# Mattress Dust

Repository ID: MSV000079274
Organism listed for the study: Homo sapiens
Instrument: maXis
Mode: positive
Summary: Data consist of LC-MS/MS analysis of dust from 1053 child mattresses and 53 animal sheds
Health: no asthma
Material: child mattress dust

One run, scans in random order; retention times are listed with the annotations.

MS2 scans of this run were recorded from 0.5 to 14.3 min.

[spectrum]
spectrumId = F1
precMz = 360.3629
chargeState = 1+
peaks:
360.3621(1000) C25H46N+ precursor,
268.3000(704) C18H38N+ loss of C7H8,
269.3031(153),
91.0546(148) C7H7+,
270.3141(47) C18H40N+ loss of C7H6,
340.3556(35),
310.3425(25)
Interpretation: [M]+ of C25H46N: Cetalkonium, CCCCCCCCCCCCCCCC[N+](C)(C)Cc1ccccc1, or an isomer much like it. Class: Benzene and substituted derivatives. (p = 0.97). Retention 9.1 min.
Ranked candidates for C25H46N [M]+: 0.97 Cetalkonium, CCCCCCCCCCCCCCCC[N+](C)(C)Cc1ccccc1 | 0.03 none of these

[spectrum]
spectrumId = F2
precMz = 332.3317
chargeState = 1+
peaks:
332.3312(1000) C23H42N+ precursor,
240.2686(981) C16H34N+ loss of C7H8,
91.0550(282) C7H7+,
241.2731(147),
242.2728(23),
92.0608(21)
Interpretation: [M]+ of C23H42N: Benzyl-dimethyl-tetradecylammonium, CCCCCCCCCCCCCC[N+](C)(C)Cc1ccccc1, or an isomer much like it. Class: Benzene and substituted derivatives. (p = 0.97). Retention 8.3 min.
Ranked candidates for C23H42N [M]+: 0.97 Benzyl-dimethyl-tetradecylammonium, CCCCCCCCCCCCCC[N+](C)(C)Cc1ccccc1 | 0.03 none of these

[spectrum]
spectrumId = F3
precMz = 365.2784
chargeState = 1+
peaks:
240.2324(1000) C15H30NO+ loss of C4H8NNaO2,
307.2715(937),
365.2751(343) C19H38N2NaO3+ precursor,
262.2139(338),
308.2743(204),
126.0538(165),
182.1919(138) C12H24N+ loss of C7H14NNaO3,
241.2335(105),
183.1776(93)
Interpretation: [M+Na]+ of C19H38N2O3: Lauramidopropyl betaine, CCCCCCCCCCCC(=O)NCCC[N+](C)(C)CC(=O)[O-], or an isomer much like it. Class: Carboxylic acids and derivatives. (p = 0.97). Retention 6.1 min.
Ranked candidates for C19H38N2O3 [M+Na]+: 0.97 Lauramidopropyl betaine, CCCCCCCCCCCC(=O)NCCC[N+](C)(C)CC(=O)[O-] | 0.03 none of these

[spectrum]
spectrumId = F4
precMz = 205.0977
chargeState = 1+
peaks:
146.0606(1000) C9H8NO+ loss of C2H5NO,
118.0656(736) C8H8N+ (*c1c[nH]c2ccccc12),
143.0732(431),
144.0807(393) C10H10N+ loss of CH3NO2,
115.0537(285) C9H7+ loss of C2H6N2O2,
132.0802(244) C9H10N+ (*Cc1c[nH]c2ccccc12),
142.0660(232) C10H8N+ loss of CH5NO2,
170.0588(217) C11H8NO+ loss of H2O + NH3,
130.0662(211) C9H8N+ indolylmethyl (quinolinium),
188.0707(211) C11H10NO2+ loss of NH3,
117.0586(182),
159.0916(148) C10H11N2+ tryptophan immonium,
116.0598(90),
119.0673(88),
133.0846(66),
103.0584(65),
147.0613(65),
145.0844(64),
171.0605(64),
91.0546(63) C7H7+ loss of C4H6N2O2,
144.0438(58),
127.0512(57) C5H7N2O2+ loss of C6H6,
131.0675(54),
128.0523(42)
Interpretation: Tryptophan, C11H12N2O2, [M+H]+, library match (level 2). SMILES NC(Cc1c[nH]c2ccccc12)C(=O)O Regioisomers cannot be ruled out by MS2. Class: Organoheterocyclic compounds > Indoles and derivatives. Retention 2.0 min.

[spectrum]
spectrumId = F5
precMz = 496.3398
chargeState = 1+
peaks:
184.0738(1000),
104.1067(191) C5H14NO+,
496.3377(154) C24H51NO7P+ precursor,
185.0758(85),
258.1096(80),
124.9990(76) C2H6O4P+,
375.2032(75),
313.2726(71) C19H37O3+ loss of C5H14NO4P,
419.2541(54) C21H40O6P+ loss of C3H11NO,
166.0623(37),
479.3341(31),
236.1515(29),
207.0211(29),
205.0082(27),
373.2040(25),
186.0762(25),
377.2063(24)
Interpretation: Lipid: LPC 16:0 (C24H50NO7P, [M+H]+). The spectrum gives chain length, not branching or attachment site. Retention 7.7 min.

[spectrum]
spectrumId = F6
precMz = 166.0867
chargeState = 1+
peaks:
120.0812(1000) C8H10N+ phenylalanine immonium,
103.0547(797) C8H7+ loss of CH5NO2,
121.0850(116),
104.0579(73),
102.0470(50),
118.0643(50) C8H8N+ loss of CH4O2,
119.0722(50),
91.0570(33)
Interpretation: Phenylalanine, NC(Cc1ccccc1)C(=O)O; C9H11NO2, [M+H]+. No standard was run. Class: Carboxylic acids and derivatives. (p = 0.92). Retention 0.8 min.
Ranked candidates for C9H11NO2 [M+H]+: 0.92 Phenylalanine, NC(Cc1ccccc1)C(=O)O | 0.08 none of these

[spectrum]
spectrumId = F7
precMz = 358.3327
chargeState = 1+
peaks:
269.2482(1000) C17H33O2+ loss of C4H11NO,
296.2939(707) C19H38NO+ loss of C2H6O2,
297.2962(335),
270.2511(168),
358.3305(68) C21H44NO3+ precursor
Interpretation: Ion formula C21H44NO3+; adduct and structure open. Class: Fatty Acyls. (p = 0.99). Retention 7.8 min.

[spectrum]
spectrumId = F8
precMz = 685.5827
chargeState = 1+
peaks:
240.2321(1000) C15H30NO+,
343.2987(195),
241.2349(159),
344.2968(45) C23H38NO+,
365.2815(29)
Interpretation: Ion formula C38H77N4O6+; adduct and structure open. (p = 0.97). Retention 6.1 min.
Ranked candidates for C19H38N2O3 [2M+H]+: 0.30 Lauramidopropyl betaine, CCCCCCCCCCCC(=O)NCCC[N+](C)(C)CC(=O)[O-] | 0.70 none of these

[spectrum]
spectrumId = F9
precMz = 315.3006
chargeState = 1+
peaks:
254.2481(1000) C16H32NO+ loss of C2H7NO,
255.2506(240),
227.2007(208) C14H27O2+ loss of C4H12N2,
298.2758(102) C18H36NO2+ loss of NH3,
256.2523(58),
228.2039(51),
299.2781(43)
Interpretation: Likely formula C18H38N2O2 ([M+H]+, ion C18H39N2O2+). (p = 0.97). Retention 6.8 min.
Ranked candidates for C18H38N2O2 [M+H]+: 0.30 N-[2-(2-hydroxyethylamino)ethyl]tetradecanamide, CCCCCCCCCCCCCC(=O)NCCNCCO | 0.07 N-(2-aminoethyl)-N-(2-hydroxyethyl)tetradecanamide, CCCCCCCCCCCCCC(=O)N(CCN)CCO | 0.63 none of these

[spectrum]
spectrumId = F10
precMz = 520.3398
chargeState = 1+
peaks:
184.0739(1000),
520.3386(253) C26H51NO7P+ precursor,
104.1071(249) C5H14NO+,
185.0785(141),
124.9994(108) C2H6O4P+,
258.1104(79),
502.3224(72),
166.0645(58),
337.2749(48) C21H37O3+ loss of C5H14NO4P
Interpretation: [M+H]+ of LPC 18:2, C26H50NO7P (rule-based lipid annotation). Double-bond position and branching are not determined. Retention 7.4 min.

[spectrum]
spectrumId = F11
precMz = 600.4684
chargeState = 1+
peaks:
133.0864(1000) C6H13O3+,
177.1123(664),
583.4406(253) C30H63O10+ loss of NH3,
221.1382(220) C10H21O5+,
257.2469(217) C16H33O2+,
584.4420(204) C29H62NO10+ loss of CH4,
169.1954(201) C12H25+,
301.2738(180) C18H37O3+,
415.2542(150) C18H39O10+ loss of C12H27N,
213.2204(147) C14H29O+,
600.4636(110) C30H66NO10+ precursor,
134.0877(94),
127.1480(93) C9H19+,
265.1647(90) C12H25O6+,
161.1171(70) C8H17O3+,
175.0968(68) C8H15O4+,
178.1139(68),
353.2155(57),
258.2497(51),
283.1807(50),
89.0593(49) C4H9O2+,
117.0907(49) C6H13O2+,
222.1432(45),
170.2000(44),
416.2520(42) C17H38NO10+ loss of C13H28,
111.1175(41) C8H15+,
302.2783(40),
113.1340(40)
Interpretation: Ion formula C30H66NO10+; adduct and structure open. Class: Organooxygen compounds. (p = 1.00). Retention 8.6 min.

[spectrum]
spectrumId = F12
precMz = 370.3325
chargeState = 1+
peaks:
283.2634(1000) C18H35O2+ loss of C4H9NO,
309.2787(200) C20H37O2+ loss of C2H7NO,
284.2668(165),
310.3091(81) C20H40NO+ loss of C2H4O2,
310.2826(53),
370.3301(32) C22H44NO3+ precursor,
368.3364(27),
354.3439(24),
95.0864(24),
107.0899(23),
106.0869(23)
Interpretation: Ion formula C22H44NO3+; adduct and structure open. (p = 0.99). Retention 8.2 min.

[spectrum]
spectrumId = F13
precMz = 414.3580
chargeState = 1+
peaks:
309.2794(1000) C20H37O2+ loss of C4H11NO2,
132.1023(695) C6H14NO2+,
414.3550(422) C24H48NO4+ precursor,
310.2834(327),
114.0890(161)
Interpretation: Ion formula C24H48NO4+; adduct and structure open. Class: Fatty Acyls. (p = 1.00). Retention 8.2 min.

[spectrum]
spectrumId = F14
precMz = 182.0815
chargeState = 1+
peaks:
136.0764(1000) C8H10NO+ loss of CH2O2,
119.0498(787) C8H7O+ loss of CH5NO2,
91.0551(582) C7H7+ loss of C2H5NO3,
123.0447(481) C7H7O2+ loss of C2H5NO,
107.0494(398) C7H7O+ loss of C2H5NO2,
95.0495(339) C6H7O+ loss of C3H5NO2,
147.0440(198) C9H7O2+ loss of H2O + NH3,
118.0652(192) C8H8N+ loss of CH2O2 + H2O,
137.0794(191),
96.0526(132),
120.0545(110),
109.0651(103) C7H9O+ loss of C2H3NO2,
92.0581(94),
124.0499(91),
108.0532(68),
121.0559(62),
165.0534(54) C9H9O3+ loss of NH3
Interpretation: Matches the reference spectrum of Tyrosine. Formula C9H11NO3, ion [M+H]+, structure NC(Cc1ccc(O)cc1)C(=O)O. Could also be 3-Hydroxyphenylalanine (NC(Cc1cccc(O)c1)C(=O)O). Belongs to Carboxylic acids and derivatives. Retention 0.5 min.

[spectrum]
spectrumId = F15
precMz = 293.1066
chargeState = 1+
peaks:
197.0737(1000) C11H14ClO+ loss of C4H4N2O,
141.0106(724) C7H6ClO+ loss of C8H12N2O,
126.9946(614) C6H4ClO+ (*Oc1ccc(Cl)cc1),
129.0099(457) C6H6ClO+ (*Oc1ccc(Cl)cc1),
155.0263(396) C8H8ClO+ loss of C7H10N2O,
199.0702(334),
99.0001(184),
157.0222(159),
131.0075(150),
109.0396(139),
143.0086(138),
113.0151(112) C6H6Cl+ (*c1ccc(Cl)cc1),
198.0768(104),
190.0998(98),
137.1089(87) C8H13N2+ loss of C7H5ClO2,
142.0148(86),
225.0679(65) C12H14ClO2+ (*C(Oc1ccc(Cl)cc1)C(=O)C(C)(C)C),
115.0134(62),
100.9966(60),
139.0065(59),
144.0112(54),
166.1107(53),
161.0958(42) C11H13O+ loss of C4H5ClN2O,
91.0538(41),
156.0294(40),
162.1005(39),
125.0117(36) C2H6ClN2O2+ loss of C13H12,
293.1059(36) C15H18ClN2O2+ precursor
Interpretation: Neutral formula C15H17ClN2O2 ([M+H]+); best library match Climbazole, SMILES CC(C)(C)C(=O)C(Oc1ccc(Cl)cc1)n1ccnc1. Regioisomers cannot be ruled out by MS2. Class: Benzenoids > Phenol ethers. Retention 5.4 min.

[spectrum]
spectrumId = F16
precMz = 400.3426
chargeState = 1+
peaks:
296.2949(1000) C19H38NO+ loss of C4H8O3,
281.2463(941) C18H33O2+ loss of C5H13NO2,
297.2980(266),
282.2496(226),
400.3391(80) C23H46NO4+ precursor,
187.1159(66),
298.2970(62),
142.9393(51),
213.1810(39)
Interpretation: Ion formula C23H46NO4+; adduct and structure open. (p = 0.98). Retention 7.6 min.

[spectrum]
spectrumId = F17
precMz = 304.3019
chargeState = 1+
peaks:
212.2377(1000) C14H30N+ loss of C7H8,
304.3004(787) C21H38N+ precursor,
91.0550(236) C7H7+,
213.2403(101),
92.0583(23)
Interpretation: [M]+ of C21H38N: Benzododecinium, CCCCCCCCCCCC[N+](C)(C)Cc1ccccc1, or an isomer much like it. Class: Benzene and substituted derivatives. (p = 0.97). Retention 7.6 min.
Ranked candidates for C21H38N [M]+: 0.97 Benzododecinium, CCCCCCCCCCCC[N+](C)(C)Cc1ccccc1 | 0.03 none of these
